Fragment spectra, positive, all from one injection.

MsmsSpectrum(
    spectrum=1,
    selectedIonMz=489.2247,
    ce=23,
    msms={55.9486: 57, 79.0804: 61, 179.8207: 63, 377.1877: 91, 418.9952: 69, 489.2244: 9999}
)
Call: Not annotated. RT = 20.1 min

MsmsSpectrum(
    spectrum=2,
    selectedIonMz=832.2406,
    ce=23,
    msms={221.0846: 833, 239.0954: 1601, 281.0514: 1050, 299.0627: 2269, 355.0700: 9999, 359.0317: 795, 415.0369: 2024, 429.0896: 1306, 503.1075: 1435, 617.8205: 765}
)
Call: No annotation. RT = 19.1 min

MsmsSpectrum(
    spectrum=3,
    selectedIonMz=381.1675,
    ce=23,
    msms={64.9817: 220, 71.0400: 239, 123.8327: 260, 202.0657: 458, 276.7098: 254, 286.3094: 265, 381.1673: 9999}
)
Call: No annotation. RT = 22.3 min

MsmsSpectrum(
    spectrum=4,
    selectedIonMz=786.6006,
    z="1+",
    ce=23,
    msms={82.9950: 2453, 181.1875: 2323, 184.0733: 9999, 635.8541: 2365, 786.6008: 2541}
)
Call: Ion formula C44H85NO8P+; adduct and structure open. RT = 26.5 min.
Annotated peaks: m/z 184.0733 C5H15NO4P+; m/z 786.6008 C44H85NO8P+ precursor

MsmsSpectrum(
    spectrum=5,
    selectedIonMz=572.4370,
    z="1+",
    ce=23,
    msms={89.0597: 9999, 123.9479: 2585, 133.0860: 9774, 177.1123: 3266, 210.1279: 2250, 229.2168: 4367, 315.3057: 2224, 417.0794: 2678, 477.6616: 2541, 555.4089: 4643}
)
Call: Ion formula C28H62NO10+; adduct and structure open. RT = 19.5 min.
Annotated peaks: m/z 89.0597 C4H9O2+; m/z 133.0860 C6H13O3+; m/z 177.1123 C8H17O4+; m/z 210.1279 C15H16N+; m/z 229.2168 C14H29O2+; m/z 555.4089 C28H59O10+ (NH3 lost)

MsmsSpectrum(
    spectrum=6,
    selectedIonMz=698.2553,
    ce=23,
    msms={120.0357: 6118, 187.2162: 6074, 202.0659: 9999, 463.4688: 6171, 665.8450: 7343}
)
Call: No confident match or formula. RT = 24.1 min

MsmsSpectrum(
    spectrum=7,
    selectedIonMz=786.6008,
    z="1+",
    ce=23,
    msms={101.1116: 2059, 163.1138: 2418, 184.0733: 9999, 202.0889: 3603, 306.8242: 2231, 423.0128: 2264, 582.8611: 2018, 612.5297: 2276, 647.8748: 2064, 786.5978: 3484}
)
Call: [M+H]+ of PC 36:2, C44H84NO8P (rule-based lipid annotation). RT = 20.0 min.
Annotated peaks: m/z 184.0733 C5H15NO4P+; m/z 786.5978 C44H85NO8P+ precursor

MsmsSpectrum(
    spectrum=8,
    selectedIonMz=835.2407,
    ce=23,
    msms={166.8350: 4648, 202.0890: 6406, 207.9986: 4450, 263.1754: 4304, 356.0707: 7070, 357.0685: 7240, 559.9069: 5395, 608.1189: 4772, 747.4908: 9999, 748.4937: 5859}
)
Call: No annotation. RT = 22.7 min

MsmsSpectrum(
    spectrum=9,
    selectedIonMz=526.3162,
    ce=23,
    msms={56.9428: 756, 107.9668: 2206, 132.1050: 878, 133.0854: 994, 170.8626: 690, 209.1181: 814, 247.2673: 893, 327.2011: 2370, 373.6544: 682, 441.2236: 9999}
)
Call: Unknown. RT = 17.7 min

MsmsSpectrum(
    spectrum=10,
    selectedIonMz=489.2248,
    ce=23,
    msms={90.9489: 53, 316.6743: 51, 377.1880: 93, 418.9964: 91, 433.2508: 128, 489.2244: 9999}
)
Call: Unassigned. RT = 18.8 min

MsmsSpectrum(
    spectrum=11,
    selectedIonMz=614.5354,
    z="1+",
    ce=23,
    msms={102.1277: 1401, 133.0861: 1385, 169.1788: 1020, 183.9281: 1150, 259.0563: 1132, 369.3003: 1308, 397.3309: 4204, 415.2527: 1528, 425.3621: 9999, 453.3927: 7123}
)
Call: C36H72NO6+; most likely C36H68O6 as [M+NH4]+. No structure assigned. RT = 21.6 min.
Annotated peaks: m/z 369.3003 C22H41O4+; m/z 397.3309 C24H45O4+; m/z 425.3621 C26H49O4+; m/z 453.3927 C28H53O4+

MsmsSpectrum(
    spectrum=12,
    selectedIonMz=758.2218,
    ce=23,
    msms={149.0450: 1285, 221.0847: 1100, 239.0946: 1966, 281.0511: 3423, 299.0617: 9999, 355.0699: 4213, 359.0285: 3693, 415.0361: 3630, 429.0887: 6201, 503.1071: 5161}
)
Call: Unknown. RT = 18.1 min

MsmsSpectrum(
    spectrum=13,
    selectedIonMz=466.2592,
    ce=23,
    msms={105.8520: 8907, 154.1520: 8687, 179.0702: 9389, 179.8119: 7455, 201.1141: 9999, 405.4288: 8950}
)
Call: Unassigned. RT = 22.1 min

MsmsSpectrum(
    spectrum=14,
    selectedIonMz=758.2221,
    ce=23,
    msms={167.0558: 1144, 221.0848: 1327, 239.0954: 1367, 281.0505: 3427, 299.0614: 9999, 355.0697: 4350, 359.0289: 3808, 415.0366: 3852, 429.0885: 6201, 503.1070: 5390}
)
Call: No confident match or formula. RT = 20.3 min

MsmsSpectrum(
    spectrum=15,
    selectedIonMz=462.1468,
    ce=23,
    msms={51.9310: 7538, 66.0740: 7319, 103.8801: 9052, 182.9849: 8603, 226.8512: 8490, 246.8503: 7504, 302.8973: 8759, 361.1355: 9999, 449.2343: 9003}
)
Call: Unknown. RT = 23.5 min

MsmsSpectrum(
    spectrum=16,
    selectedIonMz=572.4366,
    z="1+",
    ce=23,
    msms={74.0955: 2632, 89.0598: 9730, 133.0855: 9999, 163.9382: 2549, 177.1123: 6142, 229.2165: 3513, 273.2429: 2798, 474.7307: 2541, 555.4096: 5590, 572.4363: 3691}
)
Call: Ion formula C28H62NO10+; adduct and structure open. Class: Organooxygen compounds. RT = 18.2 min.
Annotated peaks: m/z 89.0598 C4H9O2+; m/z 133.0855 C6H13O3+; m/z 177.1123 C8H17O4+; m/z 229.2165 C14H29O2+; m/z 273.2429 C16H33O3+; m/z 555.4096 C28H59O10+ (NH3 lost); m/z 572.4363 C28H62NO10+ precursor

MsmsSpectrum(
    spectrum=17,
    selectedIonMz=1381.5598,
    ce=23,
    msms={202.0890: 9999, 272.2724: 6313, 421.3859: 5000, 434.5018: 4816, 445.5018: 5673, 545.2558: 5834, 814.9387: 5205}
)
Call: Unassigned. RT = 23.9 min

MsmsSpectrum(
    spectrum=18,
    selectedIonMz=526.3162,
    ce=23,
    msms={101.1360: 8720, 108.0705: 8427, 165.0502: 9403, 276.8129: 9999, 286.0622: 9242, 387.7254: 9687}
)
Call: Unassigned. RT = 25.2 min

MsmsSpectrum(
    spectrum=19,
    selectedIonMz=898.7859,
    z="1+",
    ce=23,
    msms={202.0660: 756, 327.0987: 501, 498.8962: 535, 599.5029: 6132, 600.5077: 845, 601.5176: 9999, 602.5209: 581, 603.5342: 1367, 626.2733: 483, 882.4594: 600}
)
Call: C57H104NO6+; most likely C57H100O6 as [M+NH4]+. No structure assigned. Class: Glycerolipids. RT = 20.6 min.
Annotated peaks: m/z 202.0660 C15H8N+; m/z 599.5029 C39H67O4+; m/z 601.5176 C39H69O4+; m/z 603.5342 C39H71O4+

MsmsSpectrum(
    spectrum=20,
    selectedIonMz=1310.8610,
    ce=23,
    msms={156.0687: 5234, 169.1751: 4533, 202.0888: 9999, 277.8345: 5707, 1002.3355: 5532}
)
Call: Unknown. RT = 24.2 min

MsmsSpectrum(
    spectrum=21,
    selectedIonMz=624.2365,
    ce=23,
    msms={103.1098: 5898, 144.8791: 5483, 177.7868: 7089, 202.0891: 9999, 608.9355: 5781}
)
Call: Unassigned. RT = 24.9 min

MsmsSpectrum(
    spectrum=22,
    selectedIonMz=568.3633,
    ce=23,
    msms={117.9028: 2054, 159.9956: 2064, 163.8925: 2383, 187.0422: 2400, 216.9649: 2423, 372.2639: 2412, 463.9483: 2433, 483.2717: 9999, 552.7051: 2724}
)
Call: No confident match or formula. RT = 20.8 min

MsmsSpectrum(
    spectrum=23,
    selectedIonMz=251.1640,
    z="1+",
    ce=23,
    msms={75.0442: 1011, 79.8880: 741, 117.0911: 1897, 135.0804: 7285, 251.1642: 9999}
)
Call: Ion formula C15H23O3+; adduct and structure open. RT = 26.6 min.
Annotated peaks: m/z 75.0442 C3H7O2+; m/z 117.0911 C6H13O2+; m/z 135.0804 C9H11O+; m/z 251.1642 C15H23O3+ precursor

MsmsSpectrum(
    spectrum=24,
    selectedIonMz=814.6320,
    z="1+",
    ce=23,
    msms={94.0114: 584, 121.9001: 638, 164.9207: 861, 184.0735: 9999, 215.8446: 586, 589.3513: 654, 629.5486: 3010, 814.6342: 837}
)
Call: C46H89NO8P+; most likely C46H88NO8P as [M+H]+. No structure assigned. RT = 22.5 min.
Annotated peaks: m/z 184.0735 C5H15NO4P+; m/z 629.5486 C41H73O4+; m/z 814.6342 C46H89NO8P+ precursor

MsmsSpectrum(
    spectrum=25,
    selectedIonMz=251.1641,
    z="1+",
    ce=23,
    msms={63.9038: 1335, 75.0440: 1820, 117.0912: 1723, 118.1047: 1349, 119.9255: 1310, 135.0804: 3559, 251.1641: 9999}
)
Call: Ion formula C15H23O3+; adduct and structure open. RT = 22.3 min.
Annotated peaks: m/z 75.0440 C3H7O2+; m/z 117.0912 C6H13O2+; m/z 135.0804 C9H11O+; m/z 251.1641 C15H23O3+ precursor

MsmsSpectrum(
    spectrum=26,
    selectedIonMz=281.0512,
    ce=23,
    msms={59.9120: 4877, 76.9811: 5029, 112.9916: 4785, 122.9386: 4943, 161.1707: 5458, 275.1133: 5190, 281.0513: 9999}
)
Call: Unassigned. RT = 26.2 min

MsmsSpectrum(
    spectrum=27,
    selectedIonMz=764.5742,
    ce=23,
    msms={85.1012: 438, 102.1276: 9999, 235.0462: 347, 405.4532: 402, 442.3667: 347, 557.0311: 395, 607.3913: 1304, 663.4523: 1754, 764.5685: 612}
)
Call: No annotation. RT = 21.6 min

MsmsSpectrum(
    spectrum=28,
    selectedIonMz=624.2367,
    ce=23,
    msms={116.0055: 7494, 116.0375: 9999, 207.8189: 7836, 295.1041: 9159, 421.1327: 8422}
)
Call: Unknown. RT = 23.3 min

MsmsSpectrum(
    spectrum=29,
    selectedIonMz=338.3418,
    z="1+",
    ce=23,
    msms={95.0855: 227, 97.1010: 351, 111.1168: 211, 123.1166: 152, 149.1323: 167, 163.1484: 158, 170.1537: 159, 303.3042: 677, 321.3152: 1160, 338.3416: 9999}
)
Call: C22H44NO+; most likely C22H43NO as [M+H]+. No structure assigned. RT = 21.6 min.
Annotated peaks: m/z 95.0855 C7H11+; m/z 97.1010 C7H13+; m/z 111.1168 C8H15+; m/z 123.1166 C9H15+; m/z 149.1323 C11H17+; m/z 163.1484 C12H19+; m/z 170.1537 C10H20NO+; m/z 303.3042 C22H39+ (H2O + NH3 lost); m/z 321.3152 C22H41O+ (NH3 lost); m/z 338.3416 C22H44NO+ precursor

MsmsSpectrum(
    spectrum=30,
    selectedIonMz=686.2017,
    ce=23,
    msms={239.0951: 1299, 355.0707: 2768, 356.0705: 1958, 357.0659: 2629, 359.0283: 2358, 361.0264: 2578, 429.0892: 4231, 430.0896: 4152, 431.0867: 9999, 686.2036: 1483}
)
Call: No annotation. RT = 21.5 min

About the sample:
Sample origin: Homo sapiens
Acquired on: Thermo Orbitrap Exploris 240
Study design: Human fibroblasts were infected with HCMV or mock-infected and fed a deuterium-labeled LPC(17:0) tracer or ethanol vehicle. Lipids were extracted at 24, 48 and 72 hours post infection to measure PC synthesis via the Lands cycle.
Treatment: mock infection
Time: 24 hours post infection
Material: cultured fibroblast cells
Strain: HFF-hTERT fibroblasts
Data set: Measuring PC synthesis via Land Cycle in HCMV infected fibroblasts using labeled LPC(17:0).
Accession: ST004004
